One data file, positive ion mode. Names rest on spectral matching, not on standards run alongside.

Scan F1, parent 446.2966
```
89.0599 <83> C4H9O2+
103.0755 <100> C5H11O2+
133.0861 <59> C6H13O3+
147.1017 <36> C7H15O3+
177.1124 <15> C8H17O4+
365.1229 <9>
393.1551 <10>
411.1273 <9>
411.1667 <7>
429.2695 <17> C19H41O10+ loss of NH3
```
Likely formula C19H40O10 ([M+NH4]+, ion C19H44NO10+). Likely class: Organooxygen compounds. (p = 1.00). Eluted at 4.3 min.
Ranked candidates for C19H40O10 [M+NH4]+: nonaethylene glycol monomethyl ether, COCCOCCOCCOCCOCCOCCOCCOCCOCCO: 25%; something else: 75%

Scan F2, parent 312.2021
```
87.0442 <14> C4H7O2+
89.0599 <29> C4H9O2+
101.0599 <42> C5H9O2+
103.0391 <41> C4H7O3+
113.0598 <100> C6H9O2+
117.0547 <58> C5H9O3+
131.0704 <9> C6H11O3+
133.0860 <18> C6H13O3+
263.1493 <18> C12H23O6+ loss of CH7NO
295.1771 <10>
```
Likely formula C13H26O7 ([M+NH4]+, ion C13H30NO7+). (p = 0.97). Eluted at 4.3 min.

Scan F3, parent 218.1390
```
84.0810 <4>
95.0856 <12> C7H11+
97.0649 <25> C6H9O+
113.0962 <11> C7H13O+
115.0755 <8> C6H11O2+
143.0704 <6> C7H11O3+ loss of C3H9NO
155.1068 <100> C9H15O2+ loss of CH5NO2
201.1122 <15> C10H17O4+ loss of NH3
```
The ion is C10H20NO4+. (p = 1.00). Eluted at 4.3 min.

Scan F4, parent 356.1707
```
89.0598 <21> C4H9O2+
103.0390 <54> C4H7O3+
117.0547 <64> C5H9O3+
127.0754 <100> C7H11O2+
131.0704 <32> C6H11O3+
250.1299 <19>
275.1278 <19> C16H19O4+ loss of CH7NO3
303.1227 <21> C17H19O5+ loss of 2 H2O + NH3
321.1334 <38> C17H21O6+ loss of H2O + NH3
339.1442 <29> C17H23O7+ loss of NH3
```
The ion is C17H26NO7+. (p = 1.00). Eluted at 4.3 min.

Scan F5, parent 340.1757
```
88.0394 <26> C3H6NO2+
95.0856 <26> C7H11+
280.1543 <19> C15H22NO4+ loss of C2H4O2
294.1700 <50> C16H24NO4+ loss of CH2O2
305.1020 <16>
305.1385 <25> C17H21O5+ loss of H2O + NH3
322.1288 <15>
323.1125 <18>
323.1501 <26> C17H23O6+ loss of NH3
340.1758 <100> precursor
```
The ion is C17H26NO6+. (p = 1.00). Eluted at 4.3 min.

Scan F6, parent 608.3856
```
87.0443 <14> C4H7O2+
89.0599 <100> C4H9O2+
131.0705 <4>
133.0861 <66> C6H13O3+
177.1124 <16> C8H17O4+
591.3591 <5>
```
C26H54O14, [M+NH4]+: HO-PEG13-OH or an isomer (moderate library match). C(CO)OCCOCCOCCOCCOCCOCCOCCOCCOCCOCCOCCOCCO. Eluted at 4.4 min.

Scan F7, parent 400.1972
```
87.0443 <52> C4H7O2+
103.0391 <100> C4H7O3+
301.1437 <43> C18H21O4+ loss of CH9NO4
319.1177 <63> C17H19O6+ loss of C2H11NO2
337.1283 <52> C17H21O7+ loss of C2H9NO
347.1122 <56>
347.1495 <60> C19H23O6+ loss of 2 H2O + NH3
365.1230 <95>
365.1609 <70> C19H25O7+ loss of H2O + NH3
383.1338 <50>
```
Likely formula C19H26O8 ([M+NH4]+, ion C19H30NO8+). (p = 0.99). Eluted at 4.4 min.

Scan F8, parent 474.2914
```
87.0443 <8> C4H7O2+
89.0599 <18> C4H9O2+
113.0599 <100> C6H9O2+
131.0705 <5> C6H11O3+
133.0861 <13> C6H13O3+
375.1452 <3>
421.1504 <4>
439.1674 <3>
439.2507 <4>
```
Likely formula C20H40O11 ([M+NH4]+, ion C20H44NO11+). (p = 0.95). Eluted at 4.4 min.

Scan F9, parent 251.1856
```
81.0701 <12> C6H9+
99.0806 <16> C6H11O+
117.0911 <100> C6H13O2+
121.1013 <9> C9H13+
143.1069 <8>
175.1330 <13> C9H19O3+ loss of C3H8O2
191.0697 <23>
191.1062 <10>
233.1144 <9>
251.1839 <26> precursor
```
Likely formula C12H26O5 ([M+H]+, ion C12H27O5+). Likely class: Organooxygen compounds. (p = 0.97). Eluted at 4.4 min.

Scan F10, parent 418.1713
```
277.1074 <39> C15H17O5+
291.1229 <40> C16H19O5+
305.1022 <37> C16H17O6+
319.1177 <56> C17H19O6+ loss of CH9NO4
323.1129 <40> C16H19O7+ loss of C2H9NO3
337.1281 <77> C17H21O7+ loss of CH7NO3
355.1389 <45> C17H23O8+ loss of CH5NO2
365.1230 <77> C18H21O8+ loss of 2 H2O + NH3
365.1607 <43>
383.1337 <100> C18H23O9+ loss of H2O + NH3
```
The ion is C18H28NO10+. (p = 0.99). Eluted at 4.5 min.

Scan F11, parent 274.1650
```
83.0857 <6> C6H11+
111.0806 <8> C7H11O+
153.0912 <22> C9H13O2+
169.1225 <14> C10H17O2+
179.1069 <5> C11H15O2+ loss of C2H9NO3
193.1225 <7> C12H17O2+ loss of CH7NO3
211.1331 <100> C12H19O3+ loss of CH5NO2
221.1175 <8> C13H17O3+ loss of 2 H2O + NH3
239.0918 <7>
239.1281 <11> C13H19O4+ loss of H2O + NH3
```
Likely formula C13H20O5 ([M+NH4]+, ion C13H24NO5+). (p = 0.96). Eluted at 4.5 min.

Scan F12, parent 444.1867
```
89.0599 <83> C4H9O2+
104.1072 <58>
127.0756 <100> C7H11O2+
130.1593 <31>
133.0861 <69> C6H13O3+
184.0736 <68> C9H12O4+•
345.1335 <35> C19H21O6+ loss of CH9NO4
363.1444 <47> C19H23O7+ loss of CH7NO3
391.1386 <60> C20H23O8+ loss of 2 H2O + NH3
409.1497 <62> C20H25O9+ loss of H2O + NH3
```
Precursor ion composition C20H30NO10+; no structure assigned. Eluted at 4.5 min.

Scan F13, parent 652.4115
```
87.0443 <16> C4H7O2+
89.0599 <100> C4H9O2+
131.0705 <5> C6H11O3+
133.0861 <62> C6H13O3+
175.0968 <3> C8H15O4+
177.1125 <15> C8H17O4+
635.3854 <3> C28H59O15+ loss of NH3
```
C28H58O15, [M+NH4]+: HO-PEG14-OH or an isomer (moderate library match). OCCOCCOCCOCCOCCOCCOCCOCCOCCOCCOCCOCCOCCOCCO. Eluted at 4.5 min.

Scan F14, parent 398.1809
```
257.1172 <22> C16H17O3+
271.1333 <22> C17H19O3+
289.1440 <23> C17H21O4+
299.1282 <39> C18H19O4+ loss of CH9NO4
317.1388 <58> C18H21O5+ loss of CH7NO3
335.1496 <38> C18H23O6+ loss of CH5NO2
345.1337 <60> C19H21O6+ loss of 2 H2O + NH3
363.1064 <29>
363.1446 <100> C19H23O7+ loss of H2O + NH3
381.1556 <69> C19H25O8+ loss of NH3
```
Likely formula C19H24O8 ([M+NH4]+, ion C19H28NO8+). (p = 0.98). Eluted at 4.5 min.

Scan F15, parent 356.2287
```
87.0443 <16> C4H7O2+
89.0599 <31> C4H9O2+
101.0598 <15> C5H9O2+
103.0391 <33> C4H7O3+
113.0598 <100> C6H9O2+
117.0547 <93> C5H9O3+
133.0861 <17> C6H13O3+
303.1229 <13>
321.1336 <23>
339.1452 <17>
```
Likely formula C15H30O8 ([M+NH4]+, ion C15H34NO8+). (p = 0.95). Eluted at 4.6 min.

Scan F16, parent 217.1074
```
83.0493 <16> C5H7O+
89.0598 <8> C4H9O2+
101.0598 <14> C5H9O2+
111.0441 <63> C6H7O2+
127.0754 <5> C7H11O2+ loss of C3H6O3
129.0547 <19> C6H9O3+ loss of C4H8O2
155.0704 <100> C8H11O3+ loss of C2H6O2
173.0810 <93> C8H13O4+ loss of C2H4O
199.0966 <11> C10H15O4+ loss of H2O
217.1073 <74> precursor
```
The ion is C10H17O5+. (p = 0.99). Eluted at 4.6 min.

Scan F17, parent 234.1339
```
89.0598 <3>
101.0598 <3>
111.0442 <19> C6H7O2+
129.0547 <6> C6H9O3+
139.0755 <4> C8H11O2+ loss of C2H9NO3
155.0704 <33> C8H11O3+ loss of C2H9NO2
167.0704 <3>
173.0810 <44> C8H13O4+ loss of C2H7NO
199.0966 <10> C10H15O4+ loss of H2O + NH3
217.1073 <100> C10H17O5+ loss of NH3
```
The ion is C10H20NO5+. (p = 1.00). Eluted at 4.6 min.

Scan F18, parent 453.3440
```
100.1122 <26> C6H14N+
139.0867 <3> C7H11N2O+
182.1543 <8> C11H20NO+
209.1652 <28> C12H21N2O+
210.1492 <25> C12H20NO2+
226.1917 <11> C12H24N3O+
326.2807 <5> C18H36N3O2+
336.2288 <9> C18H30N3O3+
435.3336 <33> C24H43N4O3+ loss of H2O
453.3441 <100> precursor
```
The ion is C24H45N4O4+. Likely class: Lactams. (p = 1.00). Eluted at 4.6 min.

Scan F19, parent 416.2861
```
81.0701 <21> C6H9+
89.0599 <100> C4H9O2+
99.0806 <26> C6H11O+
117.0912 <58> C6H13O2+
133.0861 <88> C6H13O3+
143.1069 <36> C8H15O2+
335.1502 <18>
363.1451 <24>
381.1558 <29>
399.2590 <33> C18H39O9+ loss of NH3
```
Likely formula C18H38O9 ([M+NH4]+, ion C18H42NO9+). Likely class: Organooxygen compounds. (p = 0.99). Eluted at 4.6 min.

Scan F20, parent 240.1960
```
86.0602 <9> C4H8NO+
87.0442 <20> C4H7O2+
98.0602 <6> C5H8NO+
104.0707 <75> C4H10NO2+
116.0707 <7> C5H10NO2+
170.1177 <8> C9H16NO2+ loss of C5H10
172.1334 <44> C9H18NO2+ loss of C5H8
180.1013 <5>
222.1123 <5>
240.1960 <100> precursor
```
Likely formula C14H25NO2 ([M+H]+, ion C14H26NO2+). (p = 0.91). Eluted at 4.6 min.
Ranked candidates for C14H25NO2 [M+H]+: CC(C)=CCN(CC=C(C)C)CCCC(=O)O (in silico): 11%; something else: 89%

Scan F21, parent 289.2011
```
93.0700 <22> C7H9+
107.0856 <38> C8H11+
123.1169 <57> C9H15+
139.0755 <32> C8H11O2+
141.0547 <21> C7H9O3+
151.1119 <25> C10H15O+
153.0911 <83> C9H13O2+
169.1224 <100> C10H17O2+
179.1067 <32>
197.1173 <19>
```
Likely formula C15H28O5 ([M+H]+, ion C15H29O5+). (p = 0.91). Eluted at 4.7 min.

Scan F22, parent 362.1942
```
89.0598 <100> C4H9O2+
107.0259 <89> C4H8ClO+
133.0860 <75> C6H13O3+
151.0521 <70> C6H12ClO2+
281.1382 <40>
309.1333 <56>
327.1074 <41>
327.1438 <58>
345.1702 <65>
362.1957 <47> precursor
```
The ion is C14H33ClNO7+. (p = 0.91). Eluted at 4.7 min.

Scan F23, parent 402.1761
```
261.1121 <29> C15H17O4+
275.1277 <31> C16H19O4+
289.1071 <31> C16H17O5+
303.1227 <43> C17H19O5+ loss of CH9NO4
307.1176 <40> C16H19O6+ loss of C2H9NO3
321.1333 <60> C17H21O6+ loss of CH7NO3
339.1438 <44> C17H23O7+ loss of CH5NO2
349.1278 <64> C18H21O7+ loss of 2 H2O + NH3
367.1384 <100> C18H23O8+ loss of H2O + NH3
385.1487 <34> C18H25O9+ loss of NH3
```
Likely formula C18H24O9 ([M+NH4]+, ion C18H28NO9+). (p = 0.96). Eluted at 4.7 min.

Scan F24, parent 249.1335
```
83.0493 <20> C5H7O+
111.0442 <100> C6H7O2+
115.0755 <65> C6H11O2+
129.0547 <36> C6H9O3+
143.0704 <54> C7H11O3+
155.0704 <45> C8H11O3+ loss of C3H10O3
161.0811 <40> C7H13O4+ loss of C4H8O2
173.0811 <32> C8H13O4+ loss of C3H8O2
187.0967 <45> C9H15O4+ loss of C2H6O2
217.1091 <42>
```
Likely formula C11H20O6 ([M+H]+, ion C11H21O6+). (p = 0.99). Eluted at 4.7 min.
Ranked candidates for C11H20O6 [M+H]+: 6-O-[2-(2-hydroxyethoxy)ethyl] 1-O-methyl hexanedioate, COC(=O)CCCCC(=O)OCCOCCO (in silico): 13%; O=C(O)CCCCCC(=O)OCCOCCO (in silico): 4%; something else: 83%

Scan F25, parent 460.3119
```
81.0701 <14> C6H9+
87.0442 <14> C4H7O2+
89.0598 <100> C4H9O2+
99.0805 <39> C6H11O+
133.0860 <82> C6H13O3+
143.1069 <13> C8H15O2+
177.1122 <14> C8H17O4+
187.1329 <12> C10H19O3+
239.1490 <12> C10H23O6+
443.2853 <43> C20H43O10+ loss of NH3
```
Likely formula C20H42O10 ([M+NH4]+, ion C20H46NO10+). (p = 0.99). Eluted at 4.7 min.

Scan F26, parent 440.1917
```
313.1438 <33> C19H21O4+
341.1386 <45> C20H21O5+ loss of CH9NO4
345.1335 <26> C19H21O6+ loss of C2H9NO3
359.1493 <56> C20H23O6+ loss of CH7NO3
377.1602 <43> C20H25O7+ loss of CH5NO2
387.1435 <64> C21H23O7+ loss of 2 H2O + NH3
387.1827 <25>
405.1146 <29>
405.1552 <100> C21H25O8+ loss of H2O + NH3
423.1684 <63>
```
Likely formula C21H26O9 ([M+NH4]+, ion C21H30NO9+). (p = 0.96). Eluted at 4.8 min.

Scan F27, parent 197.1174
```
93.0700 <12> C7H9+
105.0700 <8> C8H9+ loss of C3H8O3
107.0856 <36> C8H11+ loss of C3H6O3
119.0856 <10> C9H11+ loss of C2H6O3
133.1013 <35> C10H13+ loss of CH2O2 + H2O
135.1169 <56> C10H15+ loss of CH2O3
137.0961 <10> C9H13O+ loss of C2H4O2
161.0963 <30> C11H13O+ loss of 2 H2O
179.1068 <100> C11H15O2+ loss of H2O
197.1173 <98> precursor
```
Loliolide, C11H16O3, [M+H]+, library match (level 2). SMILES CC1(C)CC(O)CC2(C)OC(=O)C=C12. Belongs to Organoheterocyclic compounds > Benzofurans. Eluted at 4.8 min.

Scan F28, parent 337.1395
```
217.0975 <6> C12H13N2O2+
227.0827 <6> C13H11N2O2+
241.0979 <13> C14H13N2O2+ loss of C2H8O4
242.0813 <5> C14H12NO3+ loss of C2H9NO3
245.0924 <100> C13H13N2O3+ loss of C3H8O3
259.1086 <15> C14H15N2O3+ loss of C2H6O3
277.1189 <7> C14H17N2O4+ loss of C2H4O2
287.1029 <21> C15H15N2O4+ loss of CH6O2
305.1136 <23> C15H17N2O5+ loss of CH4O
337.1394 <56> precursor
```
The ion is C16H21N2O6+. (p = 0.94). Eluted at 4.8 min.

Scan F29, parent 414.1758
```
113.0598 <100> C6H9O2+
117.0547 <24> C5H9O3+
202.1802 <16> C11H24NO2+
315.1232 <8> C18H19O5+ loss of CH9NO4
333.1340 <13> C18H21O6+ loss of CH7NO3
351.1447 <10> C18H23O7+ loss of CH5NO2
361.1284 <13> C19H21O7+ loss of 2 H2O + NH3
361.1662 <9>
379.1395 <22> C19H23O8+ loss of H2O + NH3
397.1504 <10> C19H25O9+ loss of NH3
```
Likely formula C19H24O9 ([M+NH4]+, ion C19H28NO9+). (p = 0.99). Eluted at 4.9 min.

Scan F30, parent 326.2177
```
87.0442 <10> C4H7O2+
89.0598 <12> C4H9O2+
101.0598 <67> C5H9O2+
115.0755 <100> C6H11O2+
117.0547 <25> C5H9O3+
127.0754 <5> C7H11O2+
133.0860 <6> C6H13O3+
277.1649 <6> C13H25O6+ loss of CH7NO
291.1228 <8>
309.1333 <10>
```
Likely formula C14H28O7 ([M+NH4]+, ion C14H32NO7+). (p = 0.97). Eluted at 4.9 min.

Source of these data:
Source given for the study: Ocean Environmental Samples
Acquired on: Q Exactive
Run details: method: Q Exactive
Project: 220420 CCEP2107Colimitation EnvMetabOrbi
